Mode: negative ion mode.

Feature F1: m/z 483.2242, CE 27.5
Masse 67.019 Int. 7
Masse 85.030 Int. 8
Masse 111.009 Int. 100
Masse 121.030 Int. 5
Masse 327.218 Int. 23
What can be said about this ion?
Ion C24H35O10-, likely [M-H]- of C24H36O10; structure open. (p = 0.93).
Peak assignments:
  327.218 C18H31O5-
  121.030 C7H5O2-
  111.009 C5H3O3-
  85.030 C4H5O2-
  67.019 C4H3O-

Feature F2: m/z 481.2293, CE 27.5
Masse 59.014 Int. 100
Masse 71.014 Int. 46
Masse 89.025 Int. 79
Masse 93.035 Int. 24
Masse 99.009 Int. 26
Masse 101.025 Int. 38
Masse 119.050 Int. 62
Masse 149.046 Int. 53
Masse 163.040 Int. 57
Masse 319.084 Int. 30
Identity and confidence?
The ion is C21H37O12-. (p = 1.00).
Peak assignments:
  163.040 C9H7O3-
  149.046 C5H9O5-
  119.050 C8H7O-
  101.025 C4H5O3-
  99.009 C4H3O3-
  93.035 C6H5O-
  89.025 C3H5O3-
  71.014 C3H3O2-
  59.014 C2H3O2-

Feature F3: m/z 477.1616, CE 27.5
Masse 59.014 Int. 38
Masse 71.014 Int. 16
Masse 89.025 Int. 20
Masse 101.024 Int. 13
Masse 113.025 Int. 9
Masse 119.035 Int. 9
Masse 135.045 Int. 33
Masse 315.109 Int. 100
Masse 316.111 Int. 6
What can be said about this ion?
Ion C20H29O13-, likely [M-H]- of C20H30O13; structure open. Likely class: Organooxygen compounds. (p = 1.00).
Peak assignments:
  315.109 C14H19O8-
  135.045 C8H7O2-
  119.035 C4H7O4-
  113.025 C5H5O3-
  101.024 C4H5O3-
  89.025 C3H5O3-
  71.014 C3H3O2-
  59.014 C2H3O2-

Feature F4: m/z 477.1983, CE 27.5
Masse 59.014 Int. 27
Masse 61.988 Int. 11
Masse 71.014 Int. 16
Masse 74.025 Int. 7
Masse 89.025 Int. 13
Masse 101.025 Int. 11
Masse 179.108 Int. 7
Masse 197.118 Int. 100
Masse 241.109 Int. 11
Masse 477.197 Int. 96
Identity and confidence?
The ion is C21H33O12-. (p = 0.99).
Peak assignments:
  477.197 C21H33O12- precursor
  241.109 C12H17O5-
  197.118 C11H17O3-
  179.108 C11H15O2-
  101.025 C4H5O3-
  89.025 C3H5O3-
  71.014 C3H3O2-
  59.014 C2H3O2-

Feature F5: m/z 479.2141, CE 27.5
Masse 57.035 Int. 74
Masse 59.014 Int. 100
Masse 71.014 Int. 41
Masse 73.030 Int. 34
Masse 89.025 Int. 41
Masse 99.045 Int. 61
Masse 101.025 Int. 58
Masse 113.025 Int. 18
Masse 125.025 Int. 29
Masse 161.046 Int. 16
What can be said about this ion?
Level 3: related to the [M+HCOO]- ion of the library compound, C=CC(C)(C)OC1OC(COC2OCC(O)(CO)C2O)C(O)C(O)C1O, with +C4H6 (+54.0470 Da). Likely C20H34O10, observed as [M+HCOO]-. Treat the relationship as a lead only.
Peak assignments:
  161.046 C6H9O5-
  125.025 C6H5O3-
  113.025 C5H5O3-
  101.025 C4H5O3-
  99.045 C5H7O2-
  89.025 C3H5O3-
  73.030 C3H5O2-
  71.014 C3H3O2-
  59.014 C2H3O2-
  57.035 C3H5O-

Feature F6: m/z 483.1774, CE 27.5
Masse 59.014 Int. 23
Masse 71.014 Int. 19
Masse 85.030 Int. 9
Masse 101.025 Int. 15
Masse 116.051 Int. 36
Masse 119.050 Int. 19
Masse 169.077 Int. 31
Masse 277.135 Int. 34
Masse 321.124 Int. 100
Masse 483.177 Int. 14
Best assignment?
Ion C25H27N2O8-, likely [M-H]- of C25H28N2O8; structure open. (p = 0.94).
Peak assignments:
  483.177 C25H27N2O8- precursor
  321.124 C19H17N2O3-
  277.135 C18H17N2O-
  169.077 C11H9N2-
  119.050 C8H7O-
  116.051 C8H6N-
  101.025 C4H5O3-
  85.030 C4H5O2-
  71.014 C3H3O2-
  59.014 C2H3O2-
Structure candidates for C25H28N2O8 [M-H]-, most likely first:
  O=C(O)C1Cc2c([nH]c3ccccc23)C(Cc2ccc(OC3OC(CO)C(O)C(O)C3O)cc2)N1 (in silico) 13%
  not listed 87%

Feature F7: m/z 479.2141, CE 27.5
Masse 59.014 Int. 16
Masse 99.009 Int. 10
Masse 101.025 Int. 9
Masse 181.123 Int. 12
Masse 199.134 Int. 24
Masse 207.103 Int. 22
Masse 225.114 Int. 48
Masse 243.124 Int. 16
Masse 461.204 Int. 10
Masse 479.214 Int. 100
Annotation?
Ion C21H35O12-, likely [M-H]- of C21H36O12; structure open. (p = 0.98).
Peak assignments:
  479.214 C21H35O12- precursor
  461.204 C21H33O11- (H2O lost)
  243.124 C12H19O5-
  225.114 C12H17O4-
  207.103 C12H15O3-
  199.134 C11H19O3-
  181.123 C11H17O2-
  101.025 C4H5O3-
  99.009 C4H3O3-
  59.014 C2H3O2-

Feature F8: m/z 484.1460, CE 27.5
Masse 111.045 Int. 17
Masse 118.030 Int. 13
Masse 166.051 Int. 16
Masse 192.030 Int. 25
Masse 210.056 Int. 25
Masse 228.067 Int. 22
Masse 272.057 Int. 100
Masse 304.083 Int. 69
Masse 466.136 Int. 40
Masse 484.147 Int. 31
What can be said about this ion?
Ion formula probably C21H26NO12-. (p = 0.87).
Peak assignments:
  484.147 C21H26NO12- precursor
  466.136 C21H24NO11- (H2O lost)
  304.083 C15H14NO6-
  272.057 C14H10NO5-
  228.067 C13H10NO3-
  210.056 C13H8NO2-
  192.030 C9H6NO4-
  166.051 C8H8NO3-
  118.030 C7H4NO-
  111.045 C6H7O2-

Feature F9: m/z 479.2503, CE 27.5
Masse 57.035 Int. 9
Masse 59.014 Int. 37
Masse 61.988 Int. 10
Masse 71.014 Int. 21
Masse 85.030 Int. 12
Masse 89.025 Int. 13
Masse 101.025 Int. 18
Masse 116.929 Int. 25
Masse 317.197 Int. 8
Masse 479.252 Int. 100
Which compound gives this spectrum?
The ion is C22H39O11-. (p = 1.00).
Peak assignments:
  479.252 C22H39O11- precursor
  317.197 C16H29O6-
  101.025 C4H5O3-
  89.025 C3H5O3-
  85.030 C4H5O2-
  71.014 C3H3O2-
  59.014 C2H3O2-
  57.035 C3H5O-

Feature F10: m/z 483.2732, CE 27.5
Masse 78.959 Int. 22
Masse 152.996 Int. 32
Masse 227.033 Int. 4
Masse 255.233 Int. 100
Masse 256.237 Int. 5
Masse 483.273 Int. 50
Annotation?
Level 3: LPG 16:0 | C22H45O9P | [M-H]-. The spectrum gives chain length, not branching or attachment site.
Peak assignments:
  483.273 C22H44O9P- precursor
  255.233 C16H31O2-
  227.033 C6H12O7P-
  152.996 C3H6O5P-
  78.959 O3P-

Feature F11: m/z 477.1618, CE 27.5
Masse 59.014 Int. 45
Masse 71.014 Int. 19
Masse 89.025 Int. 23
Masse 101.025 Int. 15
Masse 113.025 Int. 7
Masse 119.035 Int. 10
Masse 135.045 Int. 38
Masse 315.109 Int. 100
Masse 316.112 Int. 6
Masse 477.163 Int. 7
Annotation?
Ion C20H29O13-, likely [M-H]- of C20H30O13; structure open. Likely class: Organooxygen compounds. (p = 1.00).
Peak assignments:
  477.163 C20H29O13- precursor
  315.109 C14H19O8-
  135.045 C8H7O2-
  119.035 C4H7O4-
  113.025 C5H5O3-
  101.025 C4H5O3-
  89.025 C3H5O3-
  71.014 C3H3O2-
  59.014 C2H3O2-

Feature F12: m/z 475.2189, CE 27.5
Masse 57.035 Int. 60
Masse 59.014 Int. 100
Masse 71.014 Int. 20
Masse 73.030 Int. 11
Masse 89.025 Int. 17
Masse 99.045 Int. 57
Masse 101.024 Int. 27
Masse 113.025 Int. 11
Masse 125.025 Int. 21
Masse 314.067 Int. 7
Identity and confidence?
The ion is C22H35O11-. Likely class: Saccharolipids. (p = 1.00).
Peak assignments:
  125.025 C6H5O3-
  113.025 C5H5O3-
  101.024 C4H5O3-
  99.045 C5H7O2-
  89.025 C3H5O3-
  73.030 C3H5O2-
  71.014 C3H3O2-
  59.014 C2H3O2-
  57.035 C3H5O-

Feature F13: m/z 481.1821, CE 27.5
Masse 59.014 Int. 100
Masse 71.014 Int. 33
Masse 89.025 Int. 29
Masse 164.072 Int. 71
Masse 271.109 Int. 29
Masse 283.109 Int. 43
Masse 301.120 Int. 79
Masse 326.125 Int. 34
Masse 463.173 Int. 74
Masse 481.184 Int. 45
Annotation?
Ion formula probably C22H29N2O10-. (p = 0.89).
Peak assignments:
  481.184 C22H29N2O10- precursor
  463.173 C22H27N2O9- (H2O lost)
  326.125 C15H20NO7-
  301.120 C16H17N2O4-
  283.109 C16H15N2O3-
  271.109 C15H15N2O3-
  164.072 C9H10NO2-
  89.025 C3H5O3-
  71.014 C3H3O2-
  59.014 C2H3O2-

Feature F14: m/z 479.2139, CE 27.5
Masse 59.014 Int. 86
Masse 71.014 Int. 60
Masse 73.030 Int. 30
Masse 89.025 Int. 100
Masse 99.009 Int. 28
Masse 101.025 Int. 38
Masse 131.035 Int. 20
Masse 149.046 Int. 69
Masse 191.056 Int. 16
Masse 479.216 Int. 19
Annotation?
Ion C21H35O12-, likely [M-H]- of C21H36O12; structure open. (p = 0.94).
Peak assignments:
  479.216 C21H35O12- precursor
  191.056 C7H11O6-
  149.046 C5H9O5-
  131.035 C5H7O4-
  101.025 C4H5O3-
  99.009 C4H3O3-
  89.025 C3H5O3-
  73.030 C3H5O2-
  71.014 C3H3O2-
  59.014 C2H3O2-

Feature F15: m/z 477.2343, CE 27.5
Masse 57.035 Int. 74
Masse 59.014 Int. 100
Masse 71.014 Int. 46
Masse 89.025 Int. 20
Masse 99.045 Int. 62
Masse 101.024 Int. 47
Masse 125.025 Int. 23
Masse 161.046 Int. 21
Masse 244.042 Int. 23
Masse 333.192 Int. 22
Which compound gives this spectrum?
Level 3: related to the [M+HCOO]- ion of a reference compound, CC12CCC(C(OC3OC(COC4OCC(O)(CO)C4O)C(O)C(O)C3O)C1)C(C)(C)O2, with -O2 (-31.9898 Da). That gives C21H36O9 ([M+HCOO]-). The formula is firmer than the structure.
Peak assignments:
  161.046 C6H9O5-
  125.025 C6H5O3-
  101.024 C4H5O3-
  99.045 C5H7O2-
  89.025 C3H5O3-
  71.014 C3H3O2-
  59.014 C2H3O2-
  57.035 C3H5O-

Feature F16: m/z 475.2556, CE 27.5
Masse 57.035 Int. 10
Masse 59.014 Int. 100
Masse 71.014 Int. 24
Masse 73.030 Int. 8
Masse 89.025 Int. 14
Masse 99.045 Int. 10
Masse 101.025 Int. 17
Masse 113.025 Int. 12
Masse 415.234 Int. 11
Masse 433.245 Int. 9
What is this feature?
The ion is C23H39O10-. (p = 0.99).
Peak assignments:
  433.245 C21H37O9- (C2H2O lost)
  415.234 C21H35O8- (C2H4O2 lost)
  113.025 C5H5O3-
  101.025 C4H5O3-
  99.045 C5H7O2-
  89.025 C3H5O3-
  73.030 C3H5O2-
  71.014 C3H3O2-
  59.014 C2H3O2-
  57.035 C3H5O-

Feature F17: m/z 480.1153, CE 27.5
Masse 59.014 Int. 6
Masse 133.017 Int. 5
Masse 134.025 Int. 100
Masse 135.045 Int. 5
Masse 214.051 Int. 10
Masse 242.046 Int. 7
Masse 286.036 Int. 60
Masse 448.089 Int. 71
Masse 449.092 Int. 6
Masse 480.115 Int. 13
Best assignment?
Formula only (level 4): C21H23NO12, [M-H]-.
Peak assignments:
  480.115 C21H22NO12- precursor
  448.089 C20H18NO11- (CH4O lost)
  286.036 C14H8NO6-
  242.046 C13H8NO4-
  214.051 C12H8NO3-
  135.045 C8H7O2-
  134.025 C7H4NO2-
  59.014 C2H3O2-

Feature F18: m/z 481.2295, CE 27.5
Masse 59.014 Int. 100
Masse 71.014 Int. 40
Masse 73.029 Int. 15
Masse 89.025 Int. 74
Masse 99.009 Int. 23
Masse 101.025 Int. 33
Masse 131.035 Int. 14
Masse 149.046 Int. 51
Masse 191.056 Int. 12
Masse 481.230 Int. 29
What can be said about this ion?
Ion C21H37O12-, likely [M-H]- of C21H38O12; structure open. (p = 0.96).
Peak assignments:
  481.230 C21H37O12- precursor
  191.056 C7H11O6-
  149.046 C5H9O5-
  131.035 C5H7O4-
  101.025 C4H5O3-
  99.009 C4H3O3-
  89.025 C3H5O3-
  73.029 C3H5O2-
  71.014 C3H3O2-
  59.014 C2H3O2-

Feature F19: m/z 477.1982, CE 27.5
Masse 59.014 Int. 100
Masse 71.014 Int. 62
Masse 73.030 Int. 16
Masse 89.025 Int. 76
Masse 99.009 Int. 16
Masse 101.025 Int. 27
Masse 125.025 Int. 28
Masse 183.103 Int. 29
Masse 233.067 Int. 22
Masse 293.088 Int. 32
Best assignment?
Level 3: related to the [M+HCOO]- ion of Rosarin, OCC1OC(OCC2OC(OCC=Cc3ccccc3)C(O)C(O)C2O)C(O)C1O, with +H4 (+4.0313 Da). That gives C20H32O10 ([M+HCOO]-). The formula is firmer than the structure.
Peak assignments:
  293.088 C11H17O9-
  233.067 C9H13O7-
  125.025 C6H5O3-
  101.025 C4H5O3-
  99.009 C4H3O3-
  89.025 C3H5O3-
  73.030 C3H5O2-
  71.014 C3H3O2-
  59.014 C2H3O2-

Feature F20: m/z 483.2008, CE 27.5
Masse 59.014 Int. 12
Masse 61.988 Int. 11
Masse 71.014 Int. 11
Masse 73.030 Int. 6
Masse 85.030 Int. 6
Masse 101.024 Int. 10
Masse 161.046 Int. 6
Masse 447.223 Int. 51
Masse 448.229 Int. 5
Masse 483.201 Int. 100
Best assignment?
The ion is C21H36ClO10-. Likely class: Prenol lipids. (p = 0.99).
Peak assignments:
  483.201 C21H36ClO10- precursor
  447.223 C21H35O10- (HCl lost)
  161.046 C6H9O5-
  101.024 C4H5O3-
  85.030 C4H5O2-
  73.030 C3H5O2-
  71.014 C3H3O2-
  59.014 C2H3O2-

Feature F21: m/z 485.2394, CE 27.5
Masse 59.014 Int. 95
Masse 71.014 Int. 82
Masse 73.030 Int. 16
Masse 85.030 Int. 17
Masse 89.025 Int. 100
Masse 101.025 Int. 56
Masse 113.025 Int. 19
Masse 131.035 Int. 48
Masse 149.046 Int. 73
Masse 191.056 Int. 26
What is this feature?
The ion is C24H37O10-. (p = 0.94).
Peak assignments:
  191.056 C7H11O6-
  149.046 C5H9O5-
  131.035 C5H7O4-
  113.025 C5H5O3-
  101.025 C4H5O3-
  89.025 C3H5O3-
  85.030 C4H5O2-
  73.030 C3H5O2-
  71.014 C3H3O2-
  59.014 C2H3O2-

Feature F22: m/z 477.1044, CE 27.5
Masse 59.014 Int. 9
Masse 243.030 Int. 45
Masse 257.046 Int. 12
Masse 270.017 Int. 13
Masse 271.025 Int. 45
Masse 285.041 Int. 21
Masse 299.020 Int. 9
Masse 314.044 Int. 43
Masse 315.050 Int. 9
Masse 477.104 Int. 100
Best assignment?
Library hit: Isorhamnetin-3-O-glucoside; C22H22O12; [M-H]-; COc1cc(-c2oc3cc(O)cc(O)c3c(=O)c2OC2OC(CO)C(O)C(O)C2O)ccc1O. No standard was run, so an isomer is possible. Class: Phenylpropanoids and polyketides > Flavonoids.
Peak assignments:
  477.104 C22H21O12- precursor
  315.050 C16H11O7-
  314.044 C16H10O7-•
  285.041 C15H9O6-
  257.046 C14H9O5-
  243.030 C13H7O5-

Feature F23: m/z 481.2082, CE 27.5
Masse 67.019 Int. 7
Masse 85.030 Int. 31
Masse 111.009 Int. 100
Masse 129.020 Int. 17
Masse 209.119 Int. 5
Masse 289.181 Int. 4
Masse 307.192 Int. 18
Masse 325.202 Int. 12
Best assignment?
Ion C24H33O10-, likely [M-H]- of C24H34O10; structure open. (p = 0.98).
Peak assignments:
  325.202 C18H29O5-
  307.192 C18H27O4-
  289.181 C18H25O3-
  209.119 C12H17O3-
  129.020 C5H5O4-
  111.009 C5H3O3-
  85.030 C4H5O2-
  67.019 C4H3O-

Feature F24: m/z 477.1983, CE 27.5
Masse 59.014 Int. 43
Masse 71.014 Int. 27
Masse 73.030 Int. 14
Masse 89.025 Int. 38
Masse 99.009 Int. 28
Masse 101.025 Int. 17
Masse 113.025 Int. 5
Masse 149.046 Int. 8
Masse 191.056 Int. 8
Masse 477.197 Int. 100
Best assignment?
Ion C21H33O12-, likely [M-H]- of C21H34O12; structure open. (p = 0.98).
Peak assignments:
  477.197 C21H33O12- precursor
  191.056 C7H11O6-
  149.046 C5H9O5-
  113.025 C5H5O3-
  101.025 C4H5O3-
  99.009 C4H3O3-
  89.025 C3H5O3-
  73.030 C3H5O2-
  71.014 C3H3O2-
  59.014 C2H3O2-

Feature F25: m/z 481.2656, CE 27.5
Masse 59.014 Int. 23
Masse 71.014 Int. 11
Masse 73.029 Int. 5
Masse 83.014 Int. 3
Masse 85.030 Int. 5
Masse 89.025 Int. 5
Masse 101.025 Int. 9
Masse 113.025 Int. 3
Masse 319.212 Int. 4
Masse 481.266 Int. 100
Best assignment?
Ion C22H41O11-, likely [M-H]- of C22H42O11; structure open. (p = 0.96).
Peak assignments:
  481.266 C22H41O11- precursor
  319.212 C16H31O6-
  113.025 C5H5O3-
  101.025 C4H5O3-
  89.025 C3H5O3-
  85.030 C4H5O2-
  83.014 C4H3O2-
  73.029 C3H5O2-
  71.014 C3H3O2-
  59.014 C2H3O2-

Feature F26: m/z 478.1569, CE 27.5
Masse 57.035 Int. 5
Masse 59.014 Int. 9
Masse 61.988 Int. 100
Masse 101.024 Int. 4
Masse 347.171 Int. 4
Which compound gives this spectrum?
Level 4: C19H28NO13-.
Peak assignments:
  347.171 C16H27O8-
  101.024 C4H5O3-
  59.014 C2H3O2-
  57.035 C3H5O-

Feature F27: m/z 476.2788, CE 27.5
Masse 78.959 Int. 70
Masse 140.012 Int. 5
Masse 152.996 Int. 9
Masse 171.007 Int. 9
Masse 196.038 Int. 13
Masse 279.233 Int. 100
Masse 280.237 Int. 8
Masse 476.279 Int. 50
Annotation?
Fragments are those of a lysophosphatidylethanolamine. Mass fits LPE 18:2, C23H44NO7P, as [M-H]-.
Peak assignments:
  476.279 C23H43NO7P- precursor
  279.233 C18H31O2-
  196.038 C5H11NO5P-
  171.007 C3H8O6P-
  152.996 C3H6O5P-
  140.012 C2H7NO4P-
  78.959 O3P-

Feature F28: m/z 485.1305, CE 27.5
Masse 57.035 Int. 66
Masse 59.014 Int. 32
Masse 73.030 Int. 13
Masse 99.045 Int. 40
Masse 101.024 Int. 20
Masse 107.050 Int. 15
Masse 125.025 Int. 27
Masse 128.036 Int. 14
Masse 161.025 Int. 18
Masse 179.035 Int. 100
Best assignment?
Ion C21H25O13-, likely [M-H]- of C21H26O13; structure open. (p = 0.71).
Peak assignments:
  179.035 C9H7O4-
  161.025 C9H5O3-
  125.025 C6H5O3-
  107.050 C7H7O-
  101.024 C4H5O3-
  99.045 C5H7O2-
  73.030 C3H5O2-
  59.014 C2H3O2-
  57.035 C3H5O-

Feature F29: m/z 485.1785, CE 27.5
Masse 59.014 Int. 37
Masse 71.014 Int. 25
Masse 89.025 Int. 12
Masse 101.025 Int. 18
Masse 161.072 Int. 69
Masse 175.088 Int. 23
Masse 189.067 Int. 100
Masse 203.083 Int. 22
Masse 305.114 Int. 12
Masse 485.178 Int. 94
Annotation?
Ion C21H29N2O11-, likely [M-H]- of C21H30N2O11; structure open. (p = 0.94).
Peak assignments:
  485.178 C21H29N2O11- precursor
  305.114 C15H17N2O5-
  203.083 C11H11N2O2-
  189.067 C10H9N2O2-
  175.088 C10H11N2O-
  161.072 C9H9N2O-
  101.025 C4H5O3-
  89.025 C3H5O3-
  71.014 C3H3O2-
  59.014 C2H3O2-

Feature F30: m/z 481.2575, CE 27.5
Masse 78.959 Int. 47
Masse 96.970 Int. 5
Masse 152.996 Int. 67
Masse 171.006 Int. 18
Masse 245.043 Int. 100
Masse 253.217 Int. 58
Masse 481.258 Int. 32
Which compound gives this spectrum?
Fragments are those of a lysophosphatidylglycerol. Mass fits LPG 16:1, C22H43O9P, as [M-H]-.
Peak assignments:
  481.258 C22H42O9P- precursor
  253.217 C16H29O2-
  245.043 C6H14O8P-
  171.006 C3H8O6P-
  152.996 C3H6O5P-
  96.970 H2O4P-
  78.959 O3P-

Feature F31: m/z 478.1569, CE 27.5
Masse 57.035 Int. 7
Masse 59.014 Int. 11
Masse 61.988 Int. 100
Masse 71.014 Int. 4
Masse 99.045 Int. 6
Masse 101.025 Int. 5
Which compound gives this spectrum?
Level 4: C19H28NO13-.
Peak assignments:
  101.025 C4H5O3-
  99.045 C5H7O2-
  71.014 C3H3O2-
  59.014 C2H3O2-
  57.035 C3H5O-

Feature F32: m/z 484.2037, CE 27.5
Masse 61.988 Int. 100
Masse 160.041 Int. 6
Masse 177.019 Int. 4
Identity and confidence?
Precursor ion composition C19H34NO13-; no structure assigned.
Peak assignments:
  177.019 C9H5O4-
  160.041 C9H6NO2-

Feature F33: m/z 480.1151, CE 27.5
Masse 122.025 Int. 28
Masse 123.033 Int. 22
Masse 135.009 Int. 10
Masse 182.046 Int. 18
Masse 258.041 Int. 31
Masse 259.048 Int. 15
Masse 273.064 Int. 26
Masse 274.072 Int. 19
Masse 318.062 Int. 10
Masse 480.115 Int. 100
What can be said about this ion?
Ion C21H22NO12-, likely [M-H]- of C21H23NO12; structure open. (p = 0.79).
Peak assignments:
  480.115 C21H22NO12- precursor
  318.062 C15H12NO7-
  274.072 C14H12NO5-
  273.064 C14H11NO5-•
  259.048 C13H9NO5-•
  258.041 C13H8NO5-
  182.046 C8H8NO4-
  123.033 C6H5NO2-•
  122.025 C6H4NO2-
Structure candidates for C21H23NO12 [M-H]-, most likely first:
  COc1c(O)ccc(NC(=O)c2cc(O)ccc2OC2OC(CO)C(O)C(O)C2O)c1C(=O)O (in silico) 5%
  COC(=O)c1cc(O)c(O)cc1NC(=O)c1cc(O)ccc1OC1OC(CO)C(O)C(O)C1O (in silico) 4%
  O=C(CCc1ccc(O)c([N+](=O)[O-])c1)c1c(O)cc(O)cc1OC1OC(CO)C(O)C(O)C1O 3%
  not listed 88%

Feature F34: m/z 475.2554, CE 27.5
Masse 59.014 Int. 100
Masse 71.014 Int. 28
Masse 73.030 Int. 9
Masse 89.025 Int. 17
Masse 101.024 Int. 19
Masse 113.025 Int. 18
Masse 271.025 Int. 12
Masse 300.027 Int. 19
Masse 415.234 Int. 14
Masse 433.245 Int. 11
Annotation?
The ion is C23H39O10-. (p = 0.99).
Peak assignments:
  433.245 C21H37O9- (C2H2O lost)
  415.234 C21H35O8- (C2H4O2 lost)
  113.025 C5H5O3-
  101.024 C4H5O3-
  89.025 C3H5O3-
  73.030 C3H5O2-
  71.014 C3H3O2-
  59.014 C2H3O2-

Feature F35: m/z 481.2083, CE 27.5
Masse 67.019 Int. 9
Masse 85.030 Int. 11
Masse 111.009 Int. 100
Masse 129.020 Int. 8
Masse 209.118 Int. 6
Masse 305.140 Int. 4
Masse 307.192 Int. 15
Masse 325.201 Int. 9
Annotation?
Ion C24H33O10-, likely [M-H]- of C24H34O10; structure open. (p = 0.98).
Peak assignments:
  325.201 C18H29O5-
  307.192 C18H27O4-
  305.140 C17H21O5-
  209.118 C12H17O3-
  129.020 C5H5O4-
  111.009 C5H3O3-
  85.030 C4H5O2-
  67.019 C4H3O-

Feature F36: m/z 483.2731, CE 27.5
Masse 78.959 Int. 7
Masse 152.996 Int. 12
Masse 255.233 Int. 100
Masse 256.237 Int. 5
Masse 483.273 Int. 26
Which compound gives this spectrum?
Lipid: LPG 16:0 (C22H45O9P, [M-H]-).
Peak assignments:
  483.273 C22H44O9P- precursor
  255.233 C16H31O2-
  152.996 C3H6O5P-
  78.959 O3P-

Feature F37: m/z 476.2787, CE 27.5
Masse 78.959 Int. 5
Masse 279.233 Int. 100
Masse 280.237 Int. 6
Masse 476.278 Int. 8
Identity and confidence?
Level 3: LPE 18:2 | C23H44NO7P | [M-H]-.
Peak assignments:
  476.278 C23H43NO7P- precursor
  279.233 C18H31O2-
  78.959 O3P-

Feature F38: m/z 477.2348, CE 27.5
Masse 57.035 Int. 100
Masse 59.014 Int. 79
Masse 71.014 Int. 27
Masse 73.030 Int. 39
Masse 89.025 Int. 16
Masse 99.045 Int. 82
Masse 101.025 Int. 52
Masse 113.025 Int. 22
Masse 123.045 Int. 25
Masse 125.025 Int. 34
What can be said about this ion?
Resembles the [M+HCOO]- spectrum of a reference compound (CC1(C)C2CC=C(COC3OC(COC4OCC(O)(CO)C4O)C(O)C(O)C3O)C1C2, m/z 491.2134); the precursor differs by +H2 -O. Formula C21H36O9, [M+HCOO]-. The scaffold is a hypothesis.
Peak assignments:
  125.025 C6H5O3-
  113.025 C5H5O3-
  101.025 C4H5O3-
  99.045 C5H7O2-
  89.025 C3H5O3-
  73.030 C3H5O2-
  71.014 C3H3O2-
  59.014 C2H3O2-
  57.035 C3H5O-

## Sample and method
Organism listed for the study: Aconitum carmichaelii
Mass spectrometer: Q Exactive
Study: Reference metabolome of Aconitum carmichaelii, several tissues, redundant spectra removed
